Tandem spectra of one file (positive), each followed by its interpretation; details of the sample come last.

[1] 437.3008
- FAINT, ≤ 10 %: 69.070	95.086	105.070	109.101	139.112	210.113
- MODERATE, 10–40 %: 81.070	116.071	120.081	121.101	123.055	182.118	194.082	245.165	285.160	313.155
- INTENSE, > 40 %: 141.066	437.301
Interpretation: Tentative composition C24H41N2O5+. Estimated probability 0.68. Observed at 241 s.
Peak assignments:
- 437.301 precursor
- 245.165 C15H21N2O+
- 210.113 C11H16NO3+
- 194.082 C10H12NO3+
- 182.118 C10H16NO2+
- 141.066 C6H9N2O2+
- 139.112 C9H15O+
- 123.055 C6H7N2O+
- 121.101 C9H13+
- 120.081 C8H10N+
- 116.071 C5H10NO2+
- 109.101 C8H13+
- 105.070 C8H9+
- 95.086 C7H11+
- 81.070 C6H9+
- 69.070 C5H9+

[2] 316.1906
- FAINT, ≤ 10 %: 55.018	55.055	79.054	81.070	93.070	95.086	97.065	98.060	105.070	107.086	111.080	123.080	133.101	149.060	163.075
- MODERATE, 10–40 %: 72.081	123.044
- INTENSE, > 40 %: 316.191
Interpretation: Tentative composition C19H26NO3+. Estimated probability 0.80. Observed at 252 s.
Candidates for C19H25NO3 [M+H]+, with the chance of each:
- solanapyrone L, CC1CCCC2C=CC(C)C(C)(c3cc(O)c(C=N)c(=O)o3)C12 (0.14)
- CC1CCCC2C=CC(C)C(C)(C3=CC(=O)C(=CN)C(=O)O3)C12 (0.04)
- other (0.82)
Peak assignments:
- 316.191 precursor
- 163.075 C10H11O2+
- 149.060 C9H9O2+
- 133.101 C10H13+
- 123.080 C8H11O+
- 123.044 C7H7O2+
- 111.080 C7H11O+
- 107.086 C8H11+
- 105.070 C8H9+
- 98.060 C5H8NO+
- 97.065 C6H9O+
- 95.086 C7H11+
- 93.070 C7H9+
- 81.070 C6H9+
- 79.054 C6H7+
- 72.081 C4H10N+
- 55.055 C4H7+
- 55.018 C3H3O+

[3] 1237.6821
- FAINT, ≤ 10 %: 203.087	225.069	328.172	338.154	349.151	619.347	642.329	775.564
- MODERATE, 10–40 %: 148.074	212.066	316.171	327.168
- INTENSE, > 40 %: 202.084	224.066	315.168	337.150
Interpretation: No confident match or formula. Observed at 269 s.

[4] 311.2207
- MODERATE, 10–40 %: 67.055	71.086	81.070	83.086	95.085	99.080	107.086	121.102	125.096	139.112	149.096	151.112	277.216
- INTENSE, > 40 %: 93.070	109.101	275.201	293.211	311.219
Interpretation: No confident match or formula. Observed at 245 s.

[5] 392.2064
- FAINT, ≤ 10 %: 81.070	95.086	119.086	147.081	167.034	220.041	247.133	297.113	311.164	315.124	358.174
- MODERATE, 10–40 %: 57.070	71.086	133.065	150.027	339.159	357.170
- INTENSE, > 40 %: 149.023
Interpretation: Likely formula C21H26O6 ([M+NH4]+, ion C21H30NO6+). Estimated probability 0.96. Observed at 238 s.
Peak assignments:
- 357.170 C21H25O5+ loss of H2O + NH3
- 339.159 C21H23O4+ loss of 2 H2O + NH3
- 315.124 C18H19O5+ loss of C3H11NO
- 311.164 C20H23O3+ loss of CH7NO3
- 297.113 C18H17O4+ loss of C3H13NO2
- 247.133 C15H19O3+
- 167.034 C8H7O4+
- 149.023 C8H5O3+
- 147.081 C10H11O+
- 133.065 C9H9O+
- 119.086 C9H11+
- 95.086 C7H11+
- 81.070 C6H9+
- 71.086 C5H11+
- 57.070 C4H9+

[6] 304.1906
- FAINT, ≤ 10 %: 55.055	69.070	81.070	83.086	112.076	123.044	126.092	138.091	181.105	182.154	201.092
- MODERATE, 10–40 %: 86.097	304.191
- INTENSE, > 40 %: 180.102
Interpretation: Ion formula C18H26NO3+; adduct and structure open. Estimated probability 0.99. Observed at 246 s.
Peak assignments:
- 304.191 precursor
- 201.092 C13H13O2+
- 180.102 C10H14NO2+
- 126.092 C7H12NO+
- 123.044 C7H7O2+
- 112.076 C6H10NO+
- 86.097 C5H12N+
- 83.086 C6H11+

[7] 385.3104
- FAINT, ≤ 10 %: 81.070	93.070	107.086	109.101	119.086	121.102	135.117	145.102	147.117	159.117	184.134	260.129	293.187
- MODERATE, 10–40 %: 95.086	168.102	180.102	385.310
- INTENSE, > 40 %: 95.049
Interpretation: Ion formula C26H41O2+; adduct and structure open. Estimated probability 0.91. Observed at 252 s.
Peak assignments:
- 385.310 precursor
- 159.117 C12H15+
- 147.117 C11H15+
- 145.102 C11H13+
- 135.117 C10H15+
- 121.102 C9H13+
- 119.086 C9H11+
- 109.101 C8H13+
- 107.086 C8H11+
- 95.086 C7H11+
- 95.049 C6H7O+
- 93.070 C7H9+
- 81.070 C6H9+

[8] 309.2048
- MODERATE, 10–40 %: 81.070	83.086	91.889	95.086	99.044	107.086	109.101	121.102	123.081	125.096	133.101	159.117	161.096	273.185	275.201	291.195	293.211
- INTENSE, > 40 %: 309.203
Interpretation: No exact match. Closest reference: FA 18:3;O2 ([M+H-H2O]+ 293.2111), shifted by +15.9949 (+O). That gives C18H29O4+. The link is tentative. Observed at 256 s.
Peak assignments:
- 309.203 precursor
- 291.195 C18H27O3+ loss of H2O
- 161.096 C11H13O+
- 159.117 C12H15+
- 133.101 C10H13+
- 125.096 C8H13O+
- 123.081 C8H11O+
- 121.102 C9H13+
- 109.101 C8H13+
- 107.086 C8H11+
- 99.044 C5H7O2+
- 95.086 C7H11+
- 83.086 C6H11+
- 81.070 C6H9+

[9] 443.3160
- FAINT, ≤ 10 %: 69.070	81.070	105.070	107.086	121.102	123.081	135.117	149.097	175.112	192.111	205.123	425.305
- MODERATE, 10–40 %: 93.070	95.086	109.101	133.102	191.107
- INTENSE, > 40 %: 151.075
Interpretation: Ion formula C28H43O4+; adduct and structure open. Likely class: Prenol lipids. Estimated probability 1.00. Observed at 274 s.
Peak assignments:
- 425.305 C28H41O3+ loss of H2O
- 205.123 C13H17O2+
- 191.107 C12H15O2+
- 175.112 C12H15O+
- 151.075 C9H11O2+
- 149.097 C10H13O+
- 135.117 C10H15+
- 133.102 C10H13+
- 123.081 C8H11O+
- 121.102 C9H13+
- 109.101 C8H13+
- 107.086 C8H11+
- 105.070 C8H9+
- 95.086 C7H11+
- 93.070 C7H9+
- 81.070 C6H9+
- 69.070 C5H9+

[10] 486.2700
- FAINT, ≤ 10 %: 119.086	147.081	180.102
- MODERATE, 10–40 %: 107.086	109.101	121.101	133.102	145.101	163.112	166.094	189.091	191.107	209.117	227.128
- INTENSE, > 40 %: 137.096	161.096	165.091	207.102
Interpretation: Likely formula C24H36O9 ([M+NH4]+, ion C24H40NO9+). Estimated probability 0.93. Observed at 242 s.
Peak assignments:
- 227.128 C12H19O4+
- 209.117 C12H17O3+
- 207.102 C12H15O3+
- 191.107 C12H15O2+
- 189.091 C12H13O2+
- 180.102 C10H14NO2+
- 165.091 C10H13O2+
- 163.112 C11H15O+
- 161.096 C11H13O+
- 147.081 C10H11O+
- 145.101 C11H13+
- 137.096 C9H13O+
- 133.102 C10H13+
- 121.101 C9H13+
- 119.086 C9H11+
- 109.101 C8H13+
- 107.086 C8H11+

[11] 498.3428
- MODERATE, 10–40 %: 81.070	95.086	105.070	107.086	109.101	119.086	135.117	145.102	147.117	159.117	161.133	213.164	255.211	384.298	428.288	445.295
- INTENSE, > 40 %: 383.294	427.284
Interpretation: Likely formula C27H44O7 ([M+NH4]+, ion C27H48NO7+). Estimated probability 0.97. Observed at 261 s.
Candidates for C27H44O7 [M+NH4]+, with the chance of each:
- CC(CCCC(C(=O)O)C(=O)O)C1CCC2C3C(O)CC4CC(O)CCC4(C)C3CC(O)C12C (in silico) (0.13)
- other (0.87)
Peak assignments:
- 445.295 C27H41O5+ loss of 2 H2O + NH3
- 427.284 C27H39O4+ loss of H9NO3
- 383.294 C26H39O2+
- 255.211 C19H27+
- 213.164 C16H21+
- 161.133 C12H17+
- 159.117 C12H15+
- 147.117 C11H15+
- 145.102 C11H13+
- 135.117 C10H15+
- 119.086 C9H11+
- 109.101 C8H13+
- 107.086 C8H11+
- 105.070 C8H9+
- 95.086 C7H11+
- 81.070 C6H9+

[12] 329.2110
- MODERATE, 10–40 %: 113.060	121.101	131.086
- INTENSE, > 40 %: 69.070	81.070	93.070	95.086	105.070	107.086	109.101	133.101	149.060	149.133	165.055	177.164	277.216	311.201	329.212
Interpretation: Precursor ion composition C21H29O3+; no structure assigned. Observed at 259 s.
Peak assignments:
- 329.212 precursor
- 311.201 C21H27O2+ loss of H2O
- 177.164 C13H21+
- 165.055 C9H9O3+
- 149.133 C11H17+
- 149.060 C9H9O2+
- 133.101 C10H13+
- 131.086 C10H11+
- 121.101 C9H13+
- 113.060 C6H9O2+
- 109.101 C8H13+
- 107.086 C8H11+
- 105.070 C8H9+
- 95.086 C7H11+
- 93.070 C7H9+
- 81.070 C6H9+
- 69.070 C5H9+

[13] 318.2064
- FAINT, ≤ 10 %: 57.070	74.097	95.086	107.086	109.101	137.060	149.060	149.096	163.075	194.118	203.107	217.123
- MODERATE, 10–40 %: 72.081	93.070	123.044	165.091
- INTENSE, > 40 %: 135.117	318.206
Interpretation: Ion formula C19H28NO3+; adduct and structure open. Estimated probability 0.98. Observed at 263 s.
Peak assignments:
- 318.206 precursor
- 217.123 C14H17O2+
- 203.107 C13H15O2+
- 194.118 C11H16NO2+
- 165.091 C10H13O2+
- 163.075 C10H11O2+
- 149.096 C10H13O+
- 149.060 C9H9O2+
- 137.060 C8H9O2+
- 135.117 C10H15+
- 123.044 C7H7O2+
- 109.101 C8H13+
- 107.086 C8H11+
- 95.086 C7H11+
- 93.070 C7H9+
- 74.097 C4H12N+
- 72.081 C4H10N+
- 57.070 C4H9+

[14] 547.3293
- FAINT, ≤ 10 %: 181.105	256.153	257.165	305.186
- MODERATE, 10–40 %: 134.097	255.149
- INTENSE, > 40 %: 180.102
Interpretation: No annotation. Observed at 264 s.

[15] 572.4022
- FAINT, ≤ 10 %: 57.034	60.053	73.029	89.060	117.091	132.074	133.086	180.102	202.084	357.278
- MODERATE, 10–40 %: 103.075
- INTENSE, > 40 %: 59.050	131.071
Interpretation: Likely formula C27H54O11 ([M+NH4]+, ion C27H58NO11+). Estimated probability 0.96. Observed at 256 s.
Candidates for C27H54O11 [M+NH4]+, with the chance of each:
- CC(O)COC(C)COC(C)COC(C)COC(C)COC(C)COC(C)COC(C)COC(C)C(=O)O (in silico) (0.10)
- CC(O)COC(C)COC(C)COC(C)C(=O)OC(C)COC(C)COC(C)COC(C)COC(C)CO (0.08)
- CC(O)COC(C)COC(C)COC(C)COC(C)COC(C)COC(C)COC(C)COCCC(=O)O (0.07)
- other (0.75)
Peak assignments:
- 180.102 C10H14NO2+
- 131.071 C6H11O3+
- 117.091 C6H13O2+
- 103.075 C5H11O2+
- 89.060 C4H9O2+
- 73.029 C3H5O2+
- 59.050 C3H7O+
- 57.034 C3H5O+

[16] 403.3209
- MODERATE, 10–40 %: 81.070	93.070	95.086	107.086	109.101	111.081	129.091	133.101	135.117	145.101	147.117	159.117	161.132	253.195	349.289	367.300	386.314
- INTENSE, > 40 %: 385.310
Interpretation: Ion formula C26H43O3+; adduct and structure open. Estimated probability 1.00. Observed at 250 s.
Peak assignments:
- 385.310 C26H41O2+ loss of H2O
- 367.300 C26H39O+ loss of 2 H2O
- 349.289 C26H37+ loss of 3 H2O
- 161.132 C12H17+
- 159.117 C12H15+
- 147.117 C11H15+
- 145.101 C11H13+
- 135.117 C10H15+
- 133.101 C10H13+
- 129.091 C7H13O2+
- 111.081 C7H11O+
- 109.101 C8H13+
- 107.086 C8H11+
- 95.086 C7H11+
- 93.070 C7H9+
- 81.070 C6H9+

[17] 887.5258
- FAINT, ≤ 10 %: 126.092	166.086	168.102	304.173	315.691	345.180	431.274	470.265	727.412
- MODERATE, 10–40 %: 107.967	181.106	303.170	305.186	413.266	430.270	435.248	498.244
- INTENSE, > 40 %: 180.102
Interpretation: No confident match or formula. Observed at 281 s.

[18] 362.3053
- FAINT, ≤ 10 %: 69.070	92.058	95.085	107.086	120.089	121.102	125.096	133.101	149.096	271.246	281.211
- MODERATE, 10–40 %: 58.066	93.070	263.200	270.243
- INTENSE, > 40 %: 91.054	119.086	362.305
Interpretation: Likely formula C23H40NO2 ([M]+, ion C23H40NO2+). Estimated probability 0.92. Observed at 253 s.
Candidates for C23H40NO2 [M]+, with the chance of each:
- C[N+](C)(CCCCCCCCCCCCCC(=O)O)Cc1ccccc1 (0.47)
- other (0.53)
Peak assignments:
- 362.305 precursor
- 270.243 C16H32NO2+ loss of C7H8
- 263.200 C17H27O2+ loss of C6H13N
- 149.096 C10H13O+
- 133.101 C10H13+
- 125.096 C8H13O+
- 121.102 C9H13+
- 119.086 C9H11+
- 107.086 C8H11+
- 95.085 C7H11+
- 93.070 C7H9+
- 91.054 C7H7+
- 69.070 C5H9+
- 58.066 C3H8N+

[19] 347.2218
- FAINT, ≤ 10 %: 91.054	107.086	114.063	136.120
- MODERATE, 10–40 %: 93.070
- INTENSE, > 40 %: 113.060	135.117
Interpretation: Likely formula C21H30O4 ([M+H]+, ion C21H31O4+). Estimated probability 0.82. Observed at 259 s.
Peak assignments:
- 135.117 C10H15+
- 113.060 C6H9O2+
- 107.086 C8H11+
- 93.070 C7H9+

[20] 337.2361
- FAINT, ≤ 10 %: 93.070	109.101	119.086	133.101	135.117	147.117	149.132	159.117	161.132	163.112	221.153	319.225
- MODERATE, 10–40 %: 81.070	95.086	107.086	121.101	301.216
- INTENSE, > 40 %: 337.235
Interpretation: Unknown. Observed at 265 s.

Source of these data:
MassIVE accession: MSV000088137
